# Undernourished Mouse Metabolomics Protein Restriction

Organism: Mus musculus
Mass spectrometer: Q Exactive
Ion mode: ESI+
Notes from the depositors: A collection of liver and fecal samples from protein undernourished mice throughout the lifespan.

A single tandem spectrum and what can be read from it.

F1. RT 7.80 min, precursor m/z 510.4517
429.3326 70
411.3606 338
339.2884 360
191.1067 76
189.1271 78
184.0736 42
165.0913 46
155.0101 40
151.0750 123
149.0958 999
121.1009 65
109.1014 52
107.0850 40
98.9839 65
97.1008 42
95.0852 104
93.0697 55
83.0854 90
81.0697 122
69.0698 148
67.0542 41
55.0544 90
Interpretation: Ion formula probably C31H60NO4+.
Assigned peaks: 55.0544 C4H7+; 67.0542 C5H7+; 69.0698 C5H9+; 81.0697 C6H9+; 83.0854 C6H11+; 93.0697 C7H9+; 95.0852 C7H11+; 97.1008 C7H13+; 107.0850 C8H11+; 109.1014 C8H13+; 121.1009 C9H13+; 149.0958 C10H13O+; 151.0750 C9H11O2+; 165.0913 C10H13O2+; 189.1271 C13H17O+; 191.1067 C12H15O2+; 339.2884 C21H39O3+ (loss of C10H21NO); 411.3606 C29H47O+ (loss of C2H13NO3)
